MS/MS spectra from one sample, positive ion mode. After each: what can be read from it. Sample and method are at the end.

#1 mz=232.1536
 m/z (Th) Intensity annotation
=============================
  60.0802         3 C3H10N+
  85.0276        45 C4H5O2+
 144.1008         2 C7H14NO2+ (C4H8O2 lost)
 173.0797        39 C8H13O4+ (C3H9N lost)
 232.1522       100 precursor
ID: Ion formula C11H22NO4+; adduct and structure open. Estimated probability 1.00. Observed at 102 s.

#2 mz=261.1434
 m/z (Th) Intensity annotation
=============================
  84.0436        12 C4H6NO+
  86.0957        54 C5H12N+
 130.0490        18 C5H8NO3+
 132.1011       100 C6H14NO2+
 198.1113        29 C10H16NO3+ (CH5NO2 lost)
 215.1030         4
 216.0995         3
 217.0955         3
 218.1170         3
 233.0947         4
 233.1304         5
 243.0795         8
 243.1096         5
 243.1338         3
 244.1164        29 C11H18NO5+ (NH3 lost)
ID: Level 2: gamma-Glutamylleucine | C11H20N2O5 | [M+H]+ | CC(C)CC(NC(=O)CCC(N)C(=O)O)C(=O)O Regioisomers cannot be ruled out by MS2. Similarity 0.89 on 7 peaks. Observed at 139 s.

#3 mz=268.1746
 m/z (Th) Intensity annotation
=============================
  89.0591         5 C4H9O2+
 117.0539       100 C5H9O3+
 163.0957        16 C7H15O4+
 208.0597         5
 208.0951         8
 208.1313         5
 218.0797         5
 222.0742         5
 222.1110        11
 223.1167        60 C9H19O6+ (C2H7N lost)
 232.0941         5
 236.0896        16
 250.0695        10
 250.1052        31
 250.1413         8
 250.1768         5
 251.1039        11
 251.1358         5
ID: Likely formula C11H22O6 ([M+NH4]+, ion C11H26NO6+). Estimated probability 0.94. Observed at 152 s.
Ranked candidates for C11H22O6 [M+NH4]+: methyl 2-[2-[2-(2-ethoxyethoxy)ethoxy]ethoxy]acetate, CCOCCOCCOCCOCC(=O)OC 11%; something else 89%

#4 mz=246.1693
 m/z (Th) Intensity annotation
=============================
  60.0803         2
  85.0278        21 C4H5O2+
  99.0434        68 C5H7O2+
 100.0465         2
 187.0957        36 C9H15O4+ (C3H9N lost)
 188.0988         1
 229.1333         2
 246.1683       100 precursor
ID: Ion formula C12H24NO4+; adduct and structure open. Estimated probability 1.00. Observed at 167 s.

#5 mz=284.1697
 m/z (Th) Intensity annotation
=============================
  89.0591        14 C4H9O2+
 103.0385         3
 103.0748         4
 117.0539       100 C5H9O3+
 131.0697         4
 133.0851        22 C6H13O3+
 161.0804         8
 170.0916         7
 207.1208         5 C9H19O5+ (C2H7NO2 lost)
 224.0881         6
 238.1056         7
 240.1348         3
 240.1696         4
 252.0846         6
 266.1006        11
 266.1503        34
 266.1732         4
 267.1428        16 C11H23O7+ (NH3 lost)
ID: Likely formula C11H22O7 ([M+NH4]+, ion C11H26NO7+). Estimated probability 0.98. Observed at 182 s.

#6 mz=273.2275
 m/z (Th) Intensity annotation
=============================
  60.0552         6
 128.0811       100 C5H10N3O+
 129.0848         4
 182.1531        52 C11H20NO+ (C2H9N3O lost)
 183.1565         4
 214.0850         4
 214.1792        27 C12H24NO2+ (CH5N3 lost)
 215.1826         2
 224.1747        36 C12H22N3O+ (CH7NO lost)
 225.1780         3
 256.2008        13 C13H26N3O2+ (NH3 lost)
 273.2271        73 precursor
ID: Likely formula C13H28N4O2 ([M+H]+, ion C13H29N4O2+). Estimated probability 0.91. Observed at 277 s.
Ranked candidates for C13H28N4O2 [M+H]+: 3-carbamimidamido-N-(2-methoxyheptyl)-2-methylpropanamide, CCCCCC(CNC(=O)C(C)CNC(=N)N)OC 20%; CCCCCC(CNC(=O)C(C)CNC=NN)OC 17%; something else 63%

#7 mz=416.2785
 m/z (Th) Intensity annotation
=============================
  80.1073         2
 138.1271         5 C9H16N+
 163.1349         3
 164.1433         4 C11H18N+
 177.1504         7
 178.1584         5 C12H20N+
 188.1430         3
 190.1580        20 C13H20N+
 191.1650         3
 218.1891         3
 259.1310         3
 274.2153        43 C18H28NO+
 354.2764         3
 356.1503         3
 380.2577        13
 384.2113        12
 398.2672       100 C25H36NO3+ (H2O lost)
 416.2780        96 precursor
ID: Likely formula C25H37NO4 ([M+H]+, ion C25H38NO4+). Estimated probability 0.89. Observed at 281 s.
Ranked candidates for C25H37NO4 [M+H]+: Cytochrysin B, CC1=CC2C=C(C)C(C)C3C(CC(C)C)NC(=O)C23OC(=O)C=CC(O)CC(C)C1 7%; Phomacin C, CC1=CC2C=C(C)C(C)C3C(CC(C)C)NC(=O)C23C(=O)C=CC(O)CC(CO)C1 5%; something else 88%

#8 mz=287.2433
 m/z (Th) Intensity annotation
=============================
 128.0812       100 C5H10N3O+
 128.1426         9 C8H18N+
 129.0847         4
 160.1689        28 C9H22NO+
 161.1724         2
 196.1688        18 C12H22NO+ (C2H9N3O lost)
 228.1949        14 C13H26NO2+ (CH5N3 lost)
 238.1904        12 C13H24N3O+ (CH7NO lost)
 270.2167         3
 287.2429        34 precursor
ID: Likely formula C14H30N4O2 ([M+H]+, ion C14H31N4O2+). Estimated probability 0.95. Observed at 304 s.

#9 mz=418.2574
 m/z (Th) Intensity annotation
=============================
  74.0595        14 C3H8NO+
  75.0432         2
 117.0900         4
 135.0796        58 C9H11O+
 161.0951         7 C11H13O+
 173.0949        14 C12H13O+
 191.1053         5 C12H15O2+
 208.1319        16 C12H18NO2+
 209.1160        48 C12H17O3+
 251.1628        30 C15H23O3+
 358.2006         3
 364.2607         6
 376.2096       100 C21H30NO5+ (C3H6 lost)
 386.1591         3
 386.2685         3
 400.1712         3
 400.2478         3
 418.2557        78 precursor
ID: Likely formula C24H35NO5 ([M+H]+, ion C24H36NO5+). Estimated probability 0.98. Observed at 377 s.
Ranked candidates for C24H35NO5 [M+H]+: CC(C)OCC(O)COc1ccc(C(C)(C)c2ccc(OCC(O)CN)cc2)cc1 (in silico) 14%; something else 86%

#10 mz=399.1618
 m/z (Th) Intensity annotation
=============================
 151.0742         2
 195.0619         7 C8H12NaO4+
 209.0775        38 C9H14NaO4+
 210.0804         1
 213.0724        37 C8H14NaO5+
 295.1138        66 C13H20NaO6+
 296.1169         2
 299.1086        28 C12H20NaO7+
 381.1627         2
 399.1611       100 precursor
ID: Likely formula C17H28O9 ([M+Na]+, ion C17H28NaO9+). Estimated probability 0.99. Observed at 396 s.
Ranked candidates for C17H28O9 [M+Na]+: COC(=O)CC(C)OC(=O)CC(C)OC(=O)CC(C)OC(=O)CC(C)O (in silico) 20%; something else 80%

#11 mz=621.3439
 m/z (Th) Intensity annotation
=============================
 135.0801         3 C9H11O+
 143.0340         2 C6H7O4+
 621.3436       100 precursor
ID: Likely formula C28H54O13 ([M+Na]+, ion C28H54NaO13+). Another ion of the same compound would help confirm this. Estimated probability 0.90. Observed at 432 s.

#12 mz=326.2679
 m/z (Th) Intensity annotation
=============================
  80.0488         5  C5H6N+
  82.0645        11  C5H8N+
  94.0643         4
 110.0593        11 C6H8NO+
 112.0750         5 C6H10NO+
 119.0849         2
 181.1577        39 C12H21O+
 192.1373         6
 260.2354         2
 261.2209         2
 266.1190         2
 266.1745         7
 272.2364         2
 278.2464         5 C18H32NO+ (CH4O2 lost)
 290.2467        12 C19H32NO+ (2 H2O lost)
 308.2568       100 C19H34NO2+ (H2O lost)
 326.2713         7
ID: Ion formula C19H36NO3+; adduct and structure open. Estimated probability 0.99. Observed at 451 s.

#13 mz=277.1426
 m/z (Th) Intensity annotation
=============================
  57.0694         3
 149.0226       100 C8H5O3+
 161.0591         4 C10H9O2+
 175.0745        16 C11H11O2+
 203.0692        13 C12H11O3+ (C4H10O lost)
 203.1056         2
 217.1211         5 C14H17O2+ (C2H4O2 lost)
 245.1166         3
 259.1680         2
 277.1428         8 precursor
ID: Ion formula C16H21O4+; adduct and structure open. Estimated probability 1.00. Observed at 489 s.

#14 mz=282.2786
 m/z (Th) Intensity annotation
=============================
  69.0693         1   C5H9+
  79.0540         1   C6H7+
  81.0692         1   C6H9+
  83.0849         2  C6H11+
  93.0692         1   C7H9+
  95.0848         2  C7H11+
  97.1004         1  C7H13+
 107.0853         1  C8H11+
 109.1003         1  C8H13+
 121.1001         2  C9H13+
 135.1161         1 C10H15+
 252.2670        12 C17H34N+ (CH2O lost)
 262.0416         1
 264.2670        11 C18H34N+ (H2O lost)
 265.2520         1
 266.0349         1
 267.1160         1
 282.2775       100 precursor
ID: Ion formula C18H36NO+; adduct and structure open. Estimated probability 1.00. Observed at 517 s.

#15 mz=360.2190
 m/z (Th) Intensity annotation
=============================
  69.0693        44   C5H9+
 111.1160        36  C8H15+
 114.0540         7 C5H8NO2+
 132.1010        14 C6H14NO2+
 146.0262        11 C5H8NO2S+
 148.0417       100 C5H10NO2S+
 150.0573        14 C5H12NO2S+
 188.0729         6 C8H14NO2S+
 198.1113        16 C10H16NO3+
 216.1219        24 C10H18NO4+
 229.1247         7 C12H21O2S+
 232.0987         8 C10H18NO3S+
 247.1347        11 C12H23O3S+
 248.0936        15 C10H18NO4S+
 250.1089        11 C10H20NO4S+
 258.1506        42 C13H24NO2S+
 276.1611        49 C13H26NO3S+ (C5H8O lost)
 360.2192        79 precursor
ID: Likely formula C18H33NO4S ([M+H]+, ion C18H34NO4S+). Estimated probability 0.81. Observed at 550 s.

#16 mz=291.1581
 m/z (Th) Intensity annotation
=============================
  95.0847         3  C7H11+
 121.1004         6  C9H13+
 135.1160         8 C10H15+
 149.1320         6 C11H17+
 213.1634         2 C16H21+ (CH2O4 lost)
 217.1936         2
 231.1358         3 C15H19O2+ (C2H4O2 lost)
 249.1833         7
 255.1731         4
 259.1302         2
 259.1685         3
 259.2040         3
 263.1426         2
 268.0301         3
 271.0160         3
 273.1835         3
 281.0378         2
 291.1566       100 precursor
ID: Ion formula C17H23O4+; adduct and structure open. Estimated probability 0.97. Observed at 579 s.

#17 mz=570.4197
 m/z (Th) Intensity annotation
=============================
  89.0591         4
 133.0853         6 C6H13O3+
 215.1272         5 C11H19O4+
 227.1992       100 C14H27O2+
 311.2927         6 C20H39O2+
 488.3819         3
ID: Likely formula C28H56O10 ([M+NH4]+, ion C28H60NO10+). Estimated probability 0.99. Observed at 587 s.
Ranked candidates for C28H56O10 [M+NH4]+: CCCCCCCCCCCC(=O)OCCOCCOCCOCCOCCOCCOCCOCCO 46%; something else 54%

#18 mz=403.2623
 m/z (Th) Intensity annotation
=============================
  95.0848        47  C7H11+
 113.0954       100 C7H13O+
 209.1314         4 C16H17+
 211.1471         7 C16H19+
 223.1108         5 C16H15O+
 237.1265         3
 245.1311         3
 248.1185         6
 261.1262         8 C19H17O+
 263.1418        44 C19H19O+
 291.1727         2
 315.1729         2
ID: Tentative composition C28H35O2+. Another ion of the same compound would help confirm this. Estimated probability 0.64. Observed at 645 s.

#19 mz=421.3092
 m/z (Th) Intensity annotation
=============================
  69.0693        11   C5H9+
  83.0849        52  C6H11+
  97.1005        10  C7H13+
 173.0953        12 C12H13O+
 183.1159         8 C14H15+
 199.1108        47 C14H15O+
 213.1264         8 C15H17O+
 227.1421        13 C16H19O+
 237.1264        39 C17H17O+
 263.1420        16 C19H19O+
 264.1479         8
 265.1574        39 C19H21O+
 281.1523        42 C19H21O2+
 282.1559        10
 319.2041         9 C23H27O+
 403.2976        37 C29H39O+ (H2O lost)
 404.3008        12
 421.3089       100 precursor
ID: Ion formula C29H41O2+; adduct and structure open. Estimated probability 0.94. Observed at 645 s.

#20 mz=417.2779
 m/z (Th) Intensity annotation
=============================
  83.0848         3
 109.1004        91  C8H13+
 127.1109       100 C8H15O+
 235.1103         3
 245.1315         3
 248.1181         7
 261.1259         7 C19H17O+
 263.1416        45 C19H19O+
 315.1724         2
 417.2757        14 precursor
ID: Formula only (level 4): ion C29H37O2+; adduct uncertain. Observed at 658 s.

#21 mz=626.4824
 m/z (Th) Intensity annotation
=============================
  57.0335         7  C3H5O+
  57.0695        34   C4H9+
  59.0487        33  C3H7O+
  71.0849       100  C5H11+
  73.0644        11  C4H9O+
  81.0693         6   C6H9+
  85.1006        14  C6H13+
  89.0592        16 C4H9O2+
  97.1005        10  C7H13+
 103.0382         7 C4H7O3+
 113.1317        17  C8H17+
 117.0539        12 C5H9O3+
 117.0902        48 C6H13O2+
 117.1205         7
 131.0695        66 C6H11O3+
 133.0852        12 C6H13O3+
 171.0138        15
 283.2620        21 C18H35O2+
ID: Likely formula C32H64O10 ([M+NH4]+, ion C32H68NO10+). Estimated probability 0.97. Observed at 660 s.

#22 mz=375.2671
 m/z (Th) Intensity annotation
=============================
  57.0700         4   C4H9+
  69.0694         6   C5H9+
  71.0849         9  C5H11+
  81.0692         5   C6H9+
  83.0849        10  C6H11+
  91.0536         6   C7H7+
 105.0691        11   C8H9+
 171.0796        27 C12H11O+
 185.0947         6 C13H13O+
 207.1160         4 C16H15+
 209.0953         5 C15H13O+
 221.0950        16 C16H13O+
 235.1098         3 C17H15O+
 245.1315         5 C19H17+
 249.1260         8 C18H17O+
 263.1417        33 C19H19O+
 283.2036         6 C20H27O+ (C7H8 lost)
 375.2663       100 precursor
ID: Tentative composition C27H35O+. Estimated probability 0.76. Observed at 674 s.

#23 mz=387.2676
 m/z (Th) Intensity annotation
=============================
  83.0848         2  C6H11+
 105.0692         3   C8H9+
 109.0641         2  C7H9O+
 123.0797         2 C8H11O+
 175.1473         3 C13H19+
 179.0850         2 C14H11+
 193.0999         2 C15H13+
 221.0948         3 C16H13O+
 261.1262         3 C19H17O+
 273.1257         2 C20H17O+
 275.1433         3
 289.1574         4 C21H21O+ (C7H14 lost)
 295.2046         3 C21H27O+ (C7H8 lost)
 299.1773         2 C23H23+ (C5H12O lost)
 303.1733         3 C22H23O+ (C6H12 lost)
 371.2355         6 C27H31O+ (CH4 lost)
 372.2409         2
 387.2662       100 precursor
ID: The ion is best explained as C28H35O+. Observed at 678 s.

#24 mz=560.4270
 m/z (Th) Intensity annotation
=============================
 320.2178        20 C17H31NNaO3+
 321.2213         3
 334.2335        13 C18H33NNaO3+
 335.2369         2
 560.4254       100 precursor
ID: Likely formula C32H59NO5 ([M+Na]+, ion C32H59NNaO5+). Likely class: Carboxylic acids and derivatives. Estimated probability 0.96. Observed at 738 s.
Ranked candidates for C32H59NO5 [M+Na]+: 2-[8-[(Z)-tetradec-9-enoyl]oxyhexadecanoylamino]acetic acid, CCCCC=CCCCCCCCC(=O)OC(CCCCCCCC)CCCCCCC(=O)NCC(=O)O 25%; CC(C)CCCCCCC=CCCC(=O)OC(CCCCCCCCCCC(C)C)CC(=O)NCC(=O)O (in silico) 5%; something else 70%

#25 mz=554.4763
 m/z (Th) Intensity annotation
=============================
  81.0693         4
  83.0849         5  C6H11+
  90.0542       100 C3H8NO2+
  95.0847         4  C7H11+
  97.1004         4  C7H13+
 109.1003         6  C8H13+
 111.1160         3
 121.0998         4  C9H13+
 123.1159         5  C9H15+
 135.1159         7 C10H15+
 149.1315         8 C11H17+
 205.1933        10 C15H25+
 223.2036         8 C15H27O+
 252.2304        10 C16H30NO+
 280.2252         7 C17H30NO2+
 312.2514        66 C18H34NO3+
 326.2679         4 C19H36NO3+
 330.2615        11 C18H36NO4+
ID: Ion formula C33H64NO5+; adduct and structure open. Estimated probability 1.00. Observed at 791 s.

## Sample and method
Source given for the study: environmental samples
Acquired on: LTQ Orbitrap Elite
Study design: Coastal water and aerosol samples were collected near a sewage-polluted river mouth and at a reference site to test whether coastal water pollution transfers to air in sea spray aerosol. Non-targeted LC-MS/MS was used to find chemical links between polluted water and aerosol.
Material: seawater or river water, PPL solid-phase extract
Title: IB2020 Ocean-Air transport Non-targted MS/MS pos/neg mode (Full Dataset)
